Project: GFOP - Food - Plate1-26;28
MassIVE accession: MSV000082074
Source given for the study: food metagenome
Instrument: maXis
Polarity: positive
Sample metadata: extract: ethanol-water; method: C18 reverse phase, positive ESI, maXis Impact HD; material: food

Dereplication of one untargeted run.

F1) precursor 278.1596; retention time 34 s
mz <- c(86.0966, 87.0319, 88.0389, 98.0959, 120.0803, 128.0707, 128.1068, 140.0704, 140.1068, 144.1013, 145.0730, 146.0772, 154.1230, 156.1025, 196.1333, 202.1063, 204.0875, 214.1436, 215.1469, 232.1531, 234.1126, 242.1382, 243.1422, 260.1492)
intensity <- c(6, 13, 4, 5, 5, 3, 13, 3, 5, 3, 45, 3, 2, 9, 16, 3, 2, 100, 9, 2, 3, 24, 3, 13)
annotation <- c("C5H12N+", NA, NA, "C6H12N+", "C8H10N+", NA, "C7H14NO+", NA, "C8H14NO+", NA, NA, NA, NA, "C8H14NO2+", "C11H18NO2+ loss of CH6O4", NA, NA, "C11H20NO3+ loss of CH2O2 + H2O", NA, NA, NA, "C12H20NO4+ loss of 2 H2O", NA, "C12H22NO5+ loss of H2O")
Annotation?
Ion C12H24NO6+, likely [M+H]+ of C12H23NO6; structure open.

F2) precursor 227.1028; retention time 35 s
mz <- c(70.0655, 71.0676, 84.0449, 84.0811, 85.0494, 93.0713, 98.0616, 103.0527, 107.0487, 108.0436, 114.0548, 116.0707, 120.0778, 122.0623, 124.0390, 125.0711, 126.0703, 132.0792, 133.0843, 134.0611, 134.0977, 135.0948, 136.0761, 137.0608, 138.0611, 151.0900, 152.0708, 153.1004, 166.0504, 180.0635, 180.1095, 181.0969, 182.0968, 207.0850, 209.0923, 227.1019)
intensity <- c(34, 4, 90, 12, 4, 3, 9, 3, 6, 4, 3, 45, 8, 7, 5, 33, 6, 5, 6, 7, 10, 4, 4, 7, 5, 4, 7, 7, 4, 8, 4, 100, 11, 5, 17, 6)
annotation <- c("C4H8N+", NA, "C4H6NO+", "C5H10N+", NA, NA, NA, NA, "C7H7O+", "C6H6NO+", NA, "C5H10NO2+", NA, NA, "C6H6NO2+", "C6H9N2O+", NA, NA, NA, "C8H8NO+ loss of C2H7NO3", NA, NA, NA, NA, NA, NA, "C8H10NO2+ loss of C2H5NO2", NA, NA, NA, NA, "C9H13N2O2+ loss of CH2O2", NA, NA, "C10H13N2O3+ loss of H2O", "C10H15N2O4+ (precursor)")
Which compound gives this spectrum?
The ion is C10H15N2O4+.

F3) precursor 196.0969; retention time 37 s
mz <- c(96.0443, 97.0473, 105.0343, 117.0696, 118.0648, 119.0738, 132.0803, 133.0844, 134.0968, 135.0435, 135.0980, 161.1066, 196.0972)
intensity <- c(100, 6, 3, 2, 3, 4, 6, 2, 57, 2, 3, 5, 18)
annotation <- c("C5H6NO+", NA, NA, NA, NA, NA, "C9H10N+ loss of CH2O2 + H2O", NA, "C9H12N+ loss of CH2O3", NA, NA, NA, "C10H14NO3+ (precursor)")
What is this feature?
Ion C10H14NO3+, likely [M+H]+ of C10H13NO3; structure open.

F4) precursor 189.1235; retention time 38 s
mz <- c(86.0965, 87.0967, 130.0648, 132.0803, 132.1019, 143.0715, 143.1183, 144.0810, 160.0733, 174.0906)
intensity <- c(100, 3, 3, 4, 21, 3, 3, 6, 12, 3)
annotation <- c("C5H12N+", NA, NA, NA, "C6H14NO2+ loss of C2H3NO", NA, NA, NA, NA, NA)
Annotation?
Ion C8H17N2O3+, likely [M+H]+ of C8H16N2O3; structure open. Likely class: Carboxylic acids and derivatives.
Chance of each structure for C8H16N2O3 [M+H]+: Gly-Ile, CCC(C)C(NC(=O)CN)C(=O)O 0.15; Gly-Leu, CC(C)CC(NC(=O)CN)C(=O)O 0.12; not listed 0.73

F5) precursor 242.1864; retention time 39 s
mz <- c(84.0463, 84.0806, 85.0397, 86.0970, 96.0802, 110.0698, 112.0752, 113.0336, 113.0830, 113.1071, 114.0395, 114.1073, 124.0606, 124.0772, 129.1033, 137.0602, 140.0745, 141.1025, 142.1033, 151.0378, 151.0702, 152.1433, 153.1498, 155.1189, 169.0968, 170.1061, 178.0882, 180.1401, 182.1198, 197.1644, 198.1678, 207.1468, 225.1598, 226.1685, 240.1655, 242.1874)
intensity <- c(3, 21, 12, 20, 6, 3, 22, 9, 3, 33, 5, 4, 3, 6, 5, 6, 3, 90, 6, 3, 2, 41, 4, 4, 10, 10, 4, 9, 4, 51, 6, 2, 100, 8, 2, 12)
annotation <- c(NA, "C5H10N+", "C3H5N2O+", "C5H12N+", "C6H10N+", NA, "C6H10NO+", NA, NA, "C6H13N2+", NA, NA, NA, NA, "C6H13N2O+", NA, NA, "C7H13N2O+", NA, NA, NA, "C10H18N+ loss of C2H6N2O2", NA, NA, "C8H13N2O2+ loss of C4H11N", NA, NA, NA, NA, "C11H21N2O+ loss of CH3NO", NA, NA, "C12H21N2O2+ loss of NH3", NA, NA, "C12H24N3O2+ (precursor)")
Best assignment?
Ion C12H24N3O2+, likely [M+H]+ of C12H23N3O2; structure open.
Chance of each structure for C12H23N3O2 [M+H]+: 3-(4-aminobutyl)-6-(2-methylpropyl)piperazine-2,5-dione, CC(C)CC1NC(=O)C(CCCCN)NC1=O 0.25; 3-(4-aminobutyl)-6-[(2S)-butan-2-yl]piperazine-2,5-dione, CCC(C)C1NC(=O)C(CCCCN)NC1=O (in silico) 0.06; not listed 0.69

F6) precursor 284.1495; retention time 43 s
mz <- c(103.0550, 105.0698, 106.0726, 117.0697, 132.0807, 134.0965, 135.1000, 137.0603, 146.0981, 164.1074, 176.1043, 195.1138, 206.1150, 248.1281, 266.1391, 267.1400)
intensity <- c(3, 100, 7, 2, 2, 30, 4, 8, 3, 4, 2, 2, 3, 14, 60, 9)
annotation <- c("C8H7+", "C8H9+", NA, NA, "C9H10N+", "C9H12N+", NA, NA, NA, "C10H14NO+", NA, NA, NA, "C14H18NO3+ loss of 2 H2O", "C14H20NO4+ loss of H2O", NA)
What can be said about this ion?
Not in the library, but it fragments like a known compound (OCC(O)C(O)C(O)C(CO)NCCc1ccccc1) offset by -2.0157 = -H2. Likely C14H21NO5, observed as [M+H]+. Likely change: two fewer hydrogens (one more ring or double bond). Treat the relationship as a lead only.

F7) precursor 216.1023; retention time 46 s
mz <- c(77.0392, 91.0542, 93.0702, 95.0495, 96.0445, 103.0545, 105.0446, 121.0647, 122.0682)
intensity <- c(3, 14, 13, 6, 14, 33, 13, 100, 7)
annotation <- c(NA, "C7H7+", "C7H9+", "C6H7O+", "C5H6NO+", "C8H7+", NA, "C8H9O+ loss of C5H5NO", NA)
Best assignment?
Ion C13H14NO2+, likely [M+H]+ of C13H13NO2; structure open.

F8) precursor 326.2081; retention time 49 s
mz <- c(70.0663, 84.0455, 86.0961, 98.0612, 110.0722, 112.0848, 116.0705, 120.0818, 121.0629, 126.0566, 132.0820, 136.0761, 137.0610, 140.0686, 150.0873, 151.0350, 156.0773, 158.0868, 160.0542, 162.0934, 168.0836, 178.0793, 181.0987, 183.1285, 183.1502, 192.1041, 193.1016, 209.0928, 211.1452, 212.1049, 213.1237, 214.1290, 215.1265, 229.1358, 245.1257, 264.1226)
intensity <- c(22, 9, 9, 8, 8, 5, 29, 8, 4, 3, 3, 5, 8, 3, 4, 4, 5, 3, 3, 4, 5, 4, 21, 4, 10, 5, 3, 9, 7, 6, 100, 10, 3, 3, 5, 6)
annotation <- c(NA, NA, "C5H12N+", NA, "C5H8N3+", NA, "C5H10NO2+", "C8H10N+", NA, NA, NA, "C8H10NO+", NA, NA, NA, NA, "C6H10N3O2+", NA, NA, NA, NA, NA, NA, NA, "C10H19N2O+", NA, NA, "C10H13N2O3+", "C11H19N2O2+", NA, "C10H17N2O3+", NA, NA, NA, NA, NA)
Which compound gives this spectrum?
Ion C16H28N3O4+, likely [M+H]+ of C16H27N3O4; structure open.
Chance of each structure for C16H27N3O4 [M+H]+: Ile-Pro-Pro, CCC(C)C(N)C(=O)N1CCCC1C(=O)N1CCCC1C(=O)O 0.19; Leu-Pro-Pro, CC(C)CC(N)C(=O)N1CCCC1C(=O)N1CCCC1C(=O)O 0.13; not listed 0.68

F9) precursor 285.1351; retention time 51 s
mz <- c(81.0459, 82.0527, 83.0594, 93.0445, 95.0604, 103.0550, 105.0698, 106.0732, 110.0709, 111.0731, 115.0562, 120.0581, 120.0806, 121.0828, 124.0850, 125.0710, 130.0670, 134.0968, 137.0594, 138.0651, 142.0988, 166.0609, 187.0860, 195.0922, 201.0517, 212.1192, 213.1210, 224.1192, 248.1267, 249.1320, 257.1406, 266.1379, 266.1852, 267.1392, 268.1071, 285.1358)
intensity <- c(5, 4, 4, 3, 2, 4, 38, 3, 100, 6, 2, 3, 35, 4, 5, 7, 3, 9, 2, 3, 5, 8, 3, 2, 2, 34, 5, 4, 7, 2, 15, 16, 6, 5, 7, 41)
annotation <- c(NA, NA, NA, NA, NA, NA, "C8H9+", NA, "C5H8N3+", NA, NA, NA, "C8H10N+", NA, NA, "C6H9N2O+", NA, "C9H12N+", NA, NA, NA, "C7H8N3O2+", NA, NA, NA, "C13H14N3+ loss of C2H3NO2", NA, NA, NA, NA, "C14H17N4O+ loss of CO", NA, NA, NA, NA, "C15H17N4O2+ (precursor)")
What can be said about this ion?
The ion is C15H17N4O2+.
Chance of each structure: CYCLO(-HIS-PHE), O=C1NC(Cc2cnc[nH]2)C(=O)NC1Cc1ccccc1 as [M+H]+ 0.49; Phe-his, NC(Cc1ccccc1)C(=O)NC(Cc1cnc[nH]1)C(=O)O as [M+H-H2O]+ 0.14; not listed 0.37

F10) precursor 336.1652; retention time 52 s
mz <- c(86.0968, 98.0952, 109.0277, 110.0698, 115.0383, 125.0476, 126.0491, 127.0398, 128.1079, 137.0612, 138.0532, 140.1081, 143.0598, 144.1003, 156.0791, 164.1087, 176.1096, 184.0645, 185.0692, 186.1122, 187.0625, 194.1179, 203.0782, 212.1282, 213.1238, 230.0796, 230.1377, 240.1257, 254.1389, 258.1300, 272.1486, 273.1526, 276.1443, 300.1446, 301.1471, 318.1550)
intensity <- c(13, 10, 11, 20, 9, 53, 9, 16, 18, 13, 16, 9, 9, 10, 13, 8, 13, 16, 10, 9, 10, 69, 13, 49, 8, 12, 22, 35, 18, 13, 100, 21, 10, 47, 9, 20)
annotation <- c("C5H12N+", NA, "C6H5O2+", NA, "C5H7O3+", "C6H7NO2+•", NA, "C6H7O3+", "C7H14NO+", NA, NA, NA, NA, NA, NA, NA, NA, NA, "C8H11NO4+•", "C9H16NO3+", NA, "C11H16NO2+", NA, "C11H18NO3+", NA, "C10H14O6+•", NA, NA, "C13H20NO4+ loss of CH6O4", NA, "C13H22NO5+ loss of CH2O2 + H2O", NA, "C12H22NO6+ loss of C2H4O2", "C14H22NO6+ loss of 2 H2O", NA, "C14H24NO7+ loss of H2O")
Which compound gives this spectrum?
Ion C14H26NO8+, likely [M+H]+ of C14H25NO8; structure open.

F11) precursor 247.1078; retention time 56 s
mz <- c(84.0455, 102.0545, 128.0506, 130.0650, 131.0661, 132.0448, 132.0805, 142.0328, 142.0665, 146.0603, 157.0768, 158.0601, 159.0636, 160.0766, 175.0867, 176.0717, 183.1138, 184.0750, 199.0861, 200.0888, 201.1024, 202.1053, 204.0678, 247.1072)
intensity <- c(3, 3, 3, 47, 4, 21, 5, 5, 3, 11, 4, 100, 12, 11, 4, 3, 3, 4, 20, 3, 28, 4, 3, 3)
annotation <- c(NA, NA, NA, "C9H8N+", NA, "C8H6NO+", "C9H10N+", NA, NA, "C9H8NO+", "C10H9N2+ loss of C3H6O3", "C10H8NO+ loss of C3H7NO2", NA, "C10H10NO+ loss of C3H5NO2", NA, NA, NA, "C12H10NO+ loss of CH5NO2", "C12H11N2O+ loss of CH4O2", NA, "C12H13N2O+ loss of CH2O2", NA, NA, "C13H15N2O3+ (precursor)")
Which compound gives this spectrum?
The ion is C13H15N2O3+.

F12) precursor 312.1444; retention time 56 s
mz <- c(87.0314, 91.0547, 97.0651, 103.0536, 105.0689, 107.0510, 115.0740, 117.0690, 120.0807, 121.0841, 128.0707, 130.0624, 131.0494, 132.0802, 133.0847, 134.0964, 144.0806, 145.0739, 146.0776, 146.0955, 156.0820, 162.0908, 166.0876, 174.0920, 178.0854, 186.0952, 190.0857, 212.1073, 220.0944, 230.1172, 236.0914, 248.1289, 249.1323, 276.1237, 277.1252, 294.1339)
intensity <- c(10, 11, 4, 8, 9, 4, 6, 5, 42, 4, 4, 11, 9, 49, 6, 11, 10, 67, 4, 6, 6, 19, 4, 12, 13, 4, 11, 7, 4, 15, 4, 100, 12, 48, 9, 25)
annotation <- c(NA, "C7H7+", NA, "C8H7+", NA, NA, NA, "C9H9+", "C8H10N+", NA, "C6H10NO2+", NA, "C9H7O+", "C9H10N+", NA, "C9H12N+", "C10H10N+", NA, NA, NA, NA, "C10H12NO+", NA, "C11H12NO+", "C10H12NO2+", NA, "C11H12NO2+", "C14H14NO+", NA, "C14H16NO2+ loss of CH6O4", NA, "C14H18NO3+ loss of CH2O2 + H2O", NA, "C15H18NO4+ loss of 2 H2O", NA, "C15H20NO5+ loss of H2O")
What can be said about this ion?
Ion C15H22NO6+, likely [M+H]+ of C15H21NO6; structure open.
Chance of each structure for C15H21NO6 [M+H]+: CC1OC(O)(CNC(Cc2ccccc2)C(=O)O)C(O)C1O (in silico) 0.13; not listed 0.87
